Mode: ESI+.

spec = Spectrum(spectrumId="S1", precursorCharge="1+", selectedIonMz=204.1414, m_z=[204.142, 148.079, 116.053, 57.071, 172.115, 59.991, 74.990, 88.113, 188.053, 144.174, 156.081], rel=[100, 64, 51, 31, 15, 14, 10, 7, 5, 5, 4], annotation=["C10H22NOS+ precursor", "C6H14NOS+ (C4H8 lost)", "C5H10NS+ (C5H12O lost)", "C4H9+", "C9H18NS+ (CH4O lost)", "CH2NS+", "C2H3OS+", "C5H14N+", "", "C9H22N+ (COS lost)", ""])
-> Ion C10H22NOS+, likely [M+H]+ of C10H21NOS; structure open. Likely class: Organonitrogen compounds. Confidence 0.99. RT = 32.6 min.
Ranked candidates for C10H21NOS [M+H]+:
- O-methyl N,N-dibutylcarbamothioate, CCCCN(CCCC)C(=S)OC 0.53
- not listed 0.47

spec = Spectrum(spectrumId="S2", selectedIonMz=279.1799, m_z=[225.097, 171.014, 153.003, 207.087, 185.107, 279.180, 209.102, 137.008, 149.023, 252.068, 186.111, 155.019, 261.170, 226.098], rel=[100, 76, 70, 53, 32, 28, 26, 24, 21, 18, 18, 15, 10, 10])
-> Not annotated. RT = 32.8 min

spec = Spectrum(spectrumId="S3", precursorCharge="1+", selectedIonMz=294.0899, m_z=[171.104, 203.094, 294.090, 174.091, 236.073, 170.096, 183.092, 160.076, 57.070, 262.971], rel=[100, 41, 31, 30, 21, 11, 10, 6, 6, 6], annotation=["", "", "C13H16N3O3S+ precursor", "", "", "", "C12H11N2+", "C10H10NO+", "C4H9+", ""])
-> Ion C13H16N3O3S+, likely [M+H]+ of C13H15N3O3S; structure open. Confidence 0.96. RT = 32.9 min.
Ranked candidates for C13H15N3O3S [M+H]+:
- CN(C)c1cccc2c(S(=O)(=O)NNC=O)cccc12 (in silico) 0.13
- not listed 0.87

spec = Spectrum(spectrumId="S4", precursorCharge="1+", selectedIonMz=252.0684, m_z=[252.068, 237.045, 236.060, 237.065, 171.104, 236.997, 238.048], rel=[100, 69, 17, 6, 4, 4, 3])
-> Ion C12H14NO3S+, likely [M+H]+ of C12H13NO3S; structure open. Likely class: Naphthalenes. Confidence 0.94. RT = 32.9 min.
Ranked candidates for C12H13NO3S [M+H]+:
- Dansyl acid, CN(C)c1cccc2c(S(=O)(=O)O)cccc12 0.26
- not listed 0.74

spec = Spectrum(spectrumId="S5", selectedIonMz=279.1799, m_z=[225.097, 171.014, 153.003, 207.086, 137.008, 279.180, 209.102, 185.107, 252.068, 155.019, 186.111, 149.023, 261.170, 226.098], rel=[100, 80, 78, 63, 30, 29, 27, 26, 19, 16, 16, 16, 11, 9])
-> No confident match or formula. RT = 32.9 min

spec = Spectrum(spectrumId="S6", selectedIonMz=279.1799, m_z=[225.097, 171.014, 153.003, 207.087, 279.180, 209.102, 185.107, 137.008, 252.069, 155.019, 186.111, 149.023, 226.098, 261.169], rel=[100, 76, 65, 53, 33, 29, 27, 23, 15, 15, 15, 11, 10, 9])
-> Not annotated. RT = 33.0 min

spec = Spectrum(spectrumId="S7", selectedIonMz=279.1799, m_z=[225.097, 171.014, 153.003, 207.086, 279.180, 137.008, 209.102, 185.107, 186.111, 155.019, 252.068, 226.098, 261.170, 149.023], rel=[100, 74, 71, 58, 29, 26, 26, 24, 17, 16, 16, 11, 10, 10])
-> No annotation. RT = 33.1 min

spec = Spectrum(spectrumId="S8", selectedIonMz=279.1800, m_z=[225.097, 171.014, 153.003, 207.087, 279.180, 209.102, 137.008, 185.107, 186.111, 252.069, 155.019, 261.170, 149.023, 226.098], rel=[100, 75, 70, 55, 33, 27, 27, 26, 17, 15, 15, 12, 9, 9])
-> Unassigned. RT = 33.1 min

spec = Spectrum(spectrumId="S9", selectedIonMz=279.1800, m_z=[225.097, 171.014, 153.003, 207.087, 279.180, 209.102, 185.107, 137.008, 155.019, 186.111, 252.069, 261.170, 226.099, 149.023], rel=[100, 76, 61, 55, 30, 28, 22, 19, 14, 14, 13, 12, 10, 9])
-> No confident match or formula. RT = 33.2 min

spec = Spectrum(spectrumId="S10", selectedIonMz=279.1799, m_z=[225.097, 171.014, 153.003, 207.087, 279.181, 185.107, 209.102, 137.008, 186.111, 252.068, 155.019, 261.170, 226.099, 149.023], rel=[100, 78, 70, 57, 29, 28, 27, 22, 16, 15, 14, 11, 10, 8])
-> Not annotated. RT = 33.4 min

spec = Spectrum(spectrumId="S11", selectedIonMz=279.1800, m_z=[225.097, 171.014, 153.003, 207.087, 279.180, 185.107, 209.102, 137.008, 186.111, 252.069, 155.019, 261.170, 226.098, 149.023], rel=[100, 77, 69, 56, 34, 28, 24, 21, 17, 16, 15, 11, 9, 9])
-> Unknown. RT = 33.5 min

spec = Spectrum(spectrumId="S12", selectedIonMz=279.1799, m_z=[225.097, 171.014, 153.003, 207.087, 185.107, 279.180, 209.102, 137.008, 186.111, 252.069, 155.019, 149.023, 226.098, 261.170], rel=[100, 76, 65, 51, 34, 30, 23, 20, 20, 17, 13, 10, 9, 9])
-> Unassigned. RT = 33.5 min

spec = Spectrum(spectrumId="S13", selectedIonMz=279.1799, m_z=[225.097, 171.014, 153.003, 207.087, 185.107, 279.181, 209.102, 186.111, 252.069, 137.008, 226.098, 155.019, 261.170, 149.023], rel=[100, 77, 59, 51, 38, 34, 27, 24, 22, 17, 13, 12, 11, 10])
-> Unassigned. RT = 33.6 min

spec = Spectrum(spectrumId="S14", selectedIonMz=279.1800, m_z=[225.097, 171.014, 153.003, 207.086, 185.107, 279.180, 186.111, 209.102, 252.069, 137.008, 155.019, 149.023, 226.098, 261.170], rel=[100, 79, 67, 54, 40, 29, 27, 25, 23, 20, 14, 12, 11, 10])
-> No confident match or formula. RT = 33.6 min

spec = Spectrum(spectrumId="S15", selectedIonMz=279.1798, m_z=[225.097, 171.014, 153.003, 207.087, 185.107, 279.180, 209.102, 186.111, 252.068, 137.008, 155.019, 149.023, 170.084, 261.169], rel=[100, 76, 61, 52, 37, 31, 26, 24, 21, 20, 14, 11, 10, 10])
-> No confident match or formula. RT = 33.6 min

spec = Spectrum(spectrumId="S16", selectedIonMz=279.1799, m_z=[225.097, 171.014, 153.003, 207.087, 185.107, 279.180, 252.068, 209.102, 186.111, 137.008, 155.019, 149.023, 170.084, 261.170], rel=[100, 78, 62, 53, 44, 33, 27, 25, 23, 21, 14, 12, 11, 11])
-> No confident match or formula. RT = 33.6 min

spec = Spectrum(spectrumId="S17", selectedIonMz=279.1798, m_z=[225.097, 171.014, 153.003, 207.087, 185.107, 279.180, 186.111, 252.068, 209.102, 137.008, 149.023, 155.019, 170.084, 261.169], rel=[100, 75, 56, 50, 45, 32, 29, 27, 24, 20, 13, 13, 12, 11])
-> Unassigned. RT = 33.7 min

spec = Spectrum(spectrumId="S18", precursorCharge="1+", selectedIonMz=264.1049, m_z=[220.079, 264.105, 171.104, 236.074, 219.071, 205.055, 249.081, 203.094, 221.082, 174.091, 221.051, 172.108, 260.074, 160.076], rel=[100, 92, 45, 28, 24, 21, 19, 19, 10, 8, 7, 6, 6, 5], annotation=["C12H14NOS+ (C2H4O lost)", "C14H18NO2S+ precursor", "", "", "", "", "", "", "", "", "", "", "", "C10H10NO+"])
-> Ion C14H18NO2S+, likely [M+H]+ of C14H17NO2S; structure open. Likely class: Naphthalenes. Confidence 0.97. RT = 33.8 min.
Ranked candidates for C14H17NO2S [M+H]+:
- ethyl (R)-5-(dimethylamino)naphthalene-1-sulfinate, CCOS(=O)c1cccc2c(N(C)C)cccc12 0.11
- 5-ethylsulfonyl-N,N-dimethylnaphthalen-1-amine, CCS(=O)(=O)c1cccc2c(N(C)C)cccc12 0.06
- not listed 0.83

spec = Spectrum(spectrumId="S19", precursorCharge="1+", selectedIonMz=264.1049, m_z=[220.079, 264.105, 171.104, 236.074, 205.056, 219.071, 249.082, 203.094, 221.082, 174.091, 221.050, 260.075, 172.108], rel=[100, 91, 48, 27, 22, 22, 18, 14, 8, 7, 5, 5, 5], annotation=["C12H14NOS+ (C2H4O lost)", "C14H18NO2S+ precursor", "", "", "", "", "", "", "", "", "", "", ""])
-> Ion C14H18NO2S+, likely [M+H]+ of C14H17NO2S; structure open. Confidence 0.97. RT = 33.8 min.
Ranked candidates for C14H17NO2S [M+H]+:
- ethyl (R)-5-(dimethylamino)naphthalene-1-sulfinate, CCOS(=O)c1cccc2c(N(C)C)cccc12 0.11
- 5-ethylsulfonyl-N,N-dimethylnaphthalen-1-amine, CCS(=O)(=O)c1cccc2c(N(C)C)cccc12 0.06
- not listed 0.83

spec = Spectrum(spectrumId="S20", precursorCharge="1+", selectedIonMz=264.1049, m_z=[220.079, 264.105, 171.104, 236.074, 219.071, 205.055, 249.081, 203.094, 221.082, 174.091, 221.051, 260.073, 172.108], rel=[100, 90, 46, 31, 26, 23, 18, 17, 9, 7, 7, 7, 6], annotation=["C12H14NOS+ (C2H4O lost)", "C14H18NO2S+ precursor", "", "", "", "", "", "", "", "", "", "", ""])
-> Ion C14H18NO2S+, likely [M+H]+ of C14H17NO2S; structure open. Likely class: Naphthalenes. Confidence 0.97. RT = 33.8 min.
Ranked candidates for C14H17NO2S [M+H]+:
- ethyl (R)-5-(dimethylamino)naphthalene-1-sulfinate, CCOS(=O)c1cccc2c(N(C)C)cccc12 0.11
- 5-ethylsulfonyl-N,N-dimethylnaphthalen-1-amine, CCS(=O)(=O)c1cccc2c(N(C)C)cccc12 0.06
- not listed 0.83

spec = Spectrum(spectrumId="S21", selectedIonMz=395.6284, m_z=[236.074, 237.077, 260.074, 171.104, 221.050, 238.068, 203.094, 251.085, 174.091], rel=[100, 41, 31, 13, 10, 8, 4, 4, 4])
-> No annotation. RT = 34.0 min

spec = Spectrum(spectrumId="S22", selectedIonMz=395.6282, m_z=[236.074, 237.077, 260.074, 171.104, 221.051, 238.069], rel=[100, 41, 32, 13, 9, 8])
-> No annotation. RT = 34.0 min

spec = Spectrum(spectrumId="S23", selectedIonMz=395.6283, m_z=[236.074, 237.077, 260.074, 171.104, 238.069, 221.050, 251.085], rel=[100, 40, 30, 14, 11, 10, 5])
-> Unknown. RT = 34.1 min

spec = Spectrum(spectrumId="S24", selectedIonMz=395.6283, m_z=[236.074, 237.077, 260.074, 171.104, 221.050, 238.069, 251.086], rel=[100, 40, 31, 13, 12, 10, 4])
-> No annotation. RT = 34.1 min

spec = Spectrum(spectrumId="S25", precursorCharge="1+", selectedIonMz=388.2047, m_z=[236.074, 170.096, 171.104, 174.091, 83.061, 153.139, 221.050, 218.063, 203.094, 234.058, 388.205, 202.086, 237.076, 186.092], rel=[100, 51, 34, 26, 17, 14, 11, 8, 8, 7, 7, 6, 5, 5], annotation=["", "", "", "", "C4H7N2+", "C9H17N2+", "", "C12H12NOS+", "", "C12H12NO2S+", "C21H30N3O2S+ precursor", "C12H12NO2+", "", "C12H12NO+"])
-> Ion C21H30N3O2S+, likely [M+H]+ of C21H29N3O2S; structure open. Likely class: Naphthalenes. Confidence 0.91. RT = 34.7 min

spec = Spectrum(spectrumId="S26", precursorCharge="1+", selectedIonMz=388.2043, m_z=[236.074, 170.096, 171.104, 174.091, 83.061, 153.138, 221.050, 388.205, 218.063, 234.057, 203.094, 202.086, 237.077], rel=[100, 48, 32, 28, 17, 13, 12, 9, 8, 8, 7, 5, 5], annotation=["", "", "", "", "C4H7N2+", "C9H17N2+", "", "C21H30N3O2S+ precursor", "C12H12NOS+", "C12H12NO2S+", "", "C12H12NO2+", ""])
-> Ion C21H30N3O2S+, likely [M+H]+ of C21H29N3O2S; structure open. Confidence 0.91. RT = 34.8 min

spec = Spectrum(spectrumId="S27", precursorCharge="1+", selectedIonMz=388.2044, m_z=[236.074, 170.096, 171.104, 174.091, 83.061, 153.139, 221.050, 218.063, 388.206, 203.094, 234.058, 202.086, 237.077, 186.091], rel=[100, 51, 33, 22, 19, 13, 10, 9, 8, 8, 7, 6, 5, 5], annotation=["", "", "", "", "C4H7N2+", "C9H17N2+", "", "C12H12NOS+", "C21H30N3O2S+ precursor", "", "C12H12NO2S+", "C12H12NO2+", "", "C12H12NO+"])
-> Ion C21H30N3O2S+, likely [M+H]+ of C21H29N3O2S; structure open. Likely class: Naphthalenes. Confidence 0.91. RT = 34.8 min

spec = Spectrum(spectrumId="S28", precursorCharge="1+", selectedIonMz=388.2046, m_z=[236.074, 170.096, 171.104, 174.091, 83.061, 153.139, 221.050, 234.058, 218.063, 388.205, 203.094, 237.077, 202.086, 186.091], rel=[100, 52, 36, 27, 18, 14, 12, 10, 9, 9, 8, 5, 5, 5], annotation=["", "", "", "", "C4H7N2+", "C9H17N2+", "", "C12H12NO2S+", "C12H12NOS+", "C21H30N3O2S+ precursor", "", "", "C12H12NO2+", "C12H12NO+"])
-> Ion C21H30N3O2S+, likely [M+H]+ of C21H29N3O2S; structure open. Confidence 0.91. RT = 34.8 min

spec = Spectrum(spectrumId="S29", precursorCharge="1+", selectedIonMz=388.2043, m_z=[236.074, 170.096, 171.104, 174.091, 83.061, 153.139, 221.051, 234.058, 218.063, 388.205, 203.094, 237.077, 202.086, 111.092], rel=[100, 52, 34, 30, 17, 14, 11, 10, 9, 8, 7, 6, 5, 4], annotation=["", "", "", "", "C4H7N2+", "C9H17N2+", "", "C12H12NO2S+", "C12H12NOS+", "C21H30N3O2S+ precursor", "", "", "C12H12NO2+", "C6H11N2+"])
-> Ion C21H30N3O2S+, likely [M+H]+ of C21H29N3O2S; structure open. Likely class: Naphthalenes. Confidence 0.91. RT = 34.8 min

spec = Spectrum(spectrumId="S30", precursorCharge="1+", selectedIonMz=388.2045, m_z=[236.074, 170.096, 171.104, 174.091, 83.061, 153.139, 221.050, 388.205, 218.063, 234.058, 203.094, 202.086, 237.077, 186.091], rel=[100, 48, 32, 27, 16, 12, 11, 9, 9, 8, 8, 6, 5, 4], annotation=["", "", "", "", "C4H7N2+", "C9H17N2+", "", "C21H30N3O2S+ precursor", "C12H12NOS+", "C12H12NO2S+", "", "C12H12NO2+", "", "C12H12NO+"])
-> Ion C21H30N3O2S+, likely [M+H]+ of C21H29N3O2S; structure open. Confidence 0.91. RT = 34.8 min

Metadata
Source given for the study: environmental samples
Study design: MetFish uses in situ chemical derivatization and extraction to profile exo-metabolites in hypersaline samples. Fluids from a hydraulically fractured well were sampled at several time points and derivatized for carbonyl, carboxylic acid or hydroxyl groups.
Run details: method: carbonyl derivatization
Dataset: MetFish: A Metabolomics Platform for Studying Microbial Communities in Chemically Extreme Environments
